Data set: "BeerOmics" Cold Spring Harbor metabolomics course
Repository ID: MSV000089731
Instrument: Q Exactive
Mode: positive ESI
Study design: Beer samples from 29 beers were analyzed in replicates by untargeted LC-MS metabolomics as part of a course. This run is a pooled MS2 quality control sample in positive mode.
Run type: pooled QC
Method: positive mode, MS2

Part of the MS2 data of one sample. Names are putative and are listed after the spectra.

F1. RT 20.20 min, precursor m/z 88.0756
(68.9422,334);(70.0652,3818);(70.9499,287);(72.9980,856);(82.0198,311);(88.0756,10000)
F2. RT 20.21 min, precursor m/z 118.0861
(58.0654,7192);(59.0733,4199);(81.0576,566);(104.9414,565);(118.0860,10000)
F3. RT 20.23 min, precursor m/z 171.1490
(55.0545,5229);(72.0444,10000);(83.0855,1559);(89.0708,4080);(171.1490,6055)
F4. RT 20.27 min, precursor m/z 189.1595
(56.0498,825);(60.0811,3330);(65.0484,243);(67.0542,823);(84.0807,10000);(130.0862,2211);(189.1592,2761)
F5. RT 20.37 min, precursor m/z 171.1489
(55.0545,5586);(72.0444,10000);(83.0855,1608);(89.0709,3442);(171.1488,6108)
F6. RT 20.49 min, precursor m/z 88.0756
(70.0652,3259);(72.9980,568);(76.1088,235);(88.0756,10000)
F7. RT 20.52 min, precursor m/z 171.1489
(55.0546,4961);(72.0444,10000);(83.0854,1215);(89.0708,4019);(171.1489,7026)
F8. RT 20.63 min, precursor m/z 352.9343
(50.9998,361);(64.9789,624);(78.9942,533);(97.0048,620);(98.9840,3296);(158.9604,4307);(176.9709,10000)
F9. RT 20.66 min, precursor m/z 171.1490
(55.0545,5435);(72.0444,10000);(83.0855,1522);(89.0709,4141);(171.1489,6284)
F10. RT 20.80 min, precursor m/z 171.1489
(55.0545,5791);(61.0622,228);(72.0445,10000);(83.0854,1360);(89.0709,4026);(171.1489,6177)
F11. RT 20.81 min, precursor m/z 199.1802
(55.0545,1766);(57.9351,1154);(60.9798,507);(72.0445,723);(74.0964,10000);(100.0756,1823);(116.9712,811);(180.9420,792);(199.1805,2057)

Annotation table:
F1 (88.0756): C4H10NO+; most likely C4H9NO as [M+H]+. No structure assigned.
Fragment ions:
  88.0756: C4H10NO+ precursor
  70.0652: C4H8N+ (loss of H2O)
Structure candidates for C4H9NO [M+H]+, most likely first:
  2-(1-Aziridinyl)ethanol, OCCN1CC1 (0.26)
  3-aminobut-3-en-2-ol, C=C(N)C(C)O (0.06)
  (1-methylaziridin-2-yl)methanol, CN1CC1CO (0.06)
  something else (0.62)
F2 (118.0861): The ion is C5H12NO2+. Class: Carboxylic acids and derivatives.
Fragment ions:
  118.0860: C5H12NO2+ precursor
  58.0654: C3H8N+ (loss of C2H4O2)
F3 (171.1490): C9H19N2O+; most likely C9H18N2O as [M+H]+. No structure assigned.
Fragment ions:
  171.1490: C9H19N2O+ precursor
  89.0708: C3H9N2O+ (loss of C6H10)
  83.0855: C6H11+ (loss of C3H8N2O)
  72.0444: C3H6NO+ (loss of C6H13N)
  55.0545: C4H7+
Structure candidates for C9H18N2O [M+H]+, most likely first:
  3-Cyclohexyl-1,1-dimethylurea, CN(C)C(=O)NC1CCCCC1 (0.26)
  something else (0.74)
F4 (189.1595): Level 2: Nepsilon,nepsilon,nepsilon-trimethyllysine | C9H20N2O2 | [M+H]+ | C[N+](C)(C)CCCCC(N)C(=O)[O-].
Fragment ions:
  189.1592: C9H21N2O2+ precursor
  130.0862: C6H12NO2+ (loss of C3H9N)
  84.0807: C5H10N+
  67.0542: C5H7+
  60.0811: C3H10N+ protonated trimethylamine
  56.0498: C3H6N+
F5 (171.1489): C9H19N2O+; most likely C9H18N2O as [M+H]+. No structure assigned.
Fragment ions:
  171.1488: C9H19N2O+ precursor
  89.0709: C3H9N2O+ (loss of C6H10)
  83.0855: C6H11+ (loss of C3H8N2O)
  72.0444: C3H6NO+ (loss of C6H13N)
  55.0545: C4H7+
Structure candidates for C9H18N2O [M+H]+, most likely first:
  3-Cyclohexyl-1,1-dimethylurea, CN(C)C(=O)NC1CCCCC1 (0.26)
  something else (0.74)
F6 (88.0756): C4H10NO+; most likely C4H9NO as [M+H]+. No structure assigned.
Fragment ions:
  88.0756: C4H10NO+ precursor
  70.0652: C4H8N+ (loss of H2O)
Structure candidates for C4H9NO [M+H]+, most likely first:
  2-(1-Aziridinyl)ethanol, OCCN1CC1 (0.26)
  3-aminobut-3-en-2-ol, C=C(N)C(C)O (0.05)
  (1-methylaziridin-2-yl)methanol, CN1CC1CO (0.05)
  something else (0.64)
F7 (171.1489): C9H19N2O+; most likely C9H18N2O as [M+H]+. No structure assigned.
Fragment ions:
  171.1489: C9H19N2O+ precursor
  89.0708: C3H9N2O+ (loss of C6H10)
  83.0854: C6H11+ (loss of C3H8N2O)
  72.0444: C3H6NO+ (loss of C6H13N)
  55.0546: C4H7+
Structure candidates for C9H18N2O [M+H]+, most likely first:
  3-Cyclohexyl-1,1-dimethylurea, CN(C)C(=O)NC1CCCCC1 (0.26)
  something else (0.74)
F8 (352.9343): No confident match or formula.
F9 (171.1490): C9H19N2O+; most likely C9H18N2O as [M+H]+. No structure assigned.
Fragment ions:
  171.1489: C9H19N2O+ precursor
  89.0709: C3H9N2O+ (loss of C6H10)
  83.0855: C6H11+ (loss of C3H8N2O)
  72.0444: C3H6NO+ (loss of C6H13N)
  55.0545: C4H7+
Structure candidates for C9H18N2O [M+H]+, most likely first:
  3-Cyclohexyl-1,1-dimethylurea, CN(C)C(=O)NC1CCCCC1 (0.26)
  something else (0.74)
F10 (171.1489): C9H19N2O+; most likely C9H18N2O as [M+H]+. No structure assigned.
Fragment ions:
  171.1489: C9H19N2O+ precursor
  89.0709: C3H9N2O+ (loss of C6H10)
  83.0854: C6H11+ (loss of C3H8N2O)
  72.0445: C3H6NO+ (loss of C6H13N)
  55.0545: C4H7+
Structure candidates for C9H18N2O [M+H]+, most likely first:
  3-Cyclohexyl-1,1-dimethylurea, CN(C)C(=O)NC1CCCCC1 (0.26)
  something else (0.74)
F11 (199.1802): C11H23N2O+; most likely C11H22N2O as [M+H]+. No structure assigned. Class: Organic carbonic acids and derivatives.
Fragment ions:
  199.1805: C11H23N2O+ precursor
  100.0756: C5H10NO+ (loss of C6H13N)
  74.0964: C4H12N+
  72.0445: C3H6NO+
  55.0545: C4H7+
Structure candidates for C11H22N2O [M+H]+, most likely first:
  3-cyclohexyl-1,1-diethylurea, CCN(CC)C(=O)NC1CCCCC1 (0.20)
  something else (0.80)
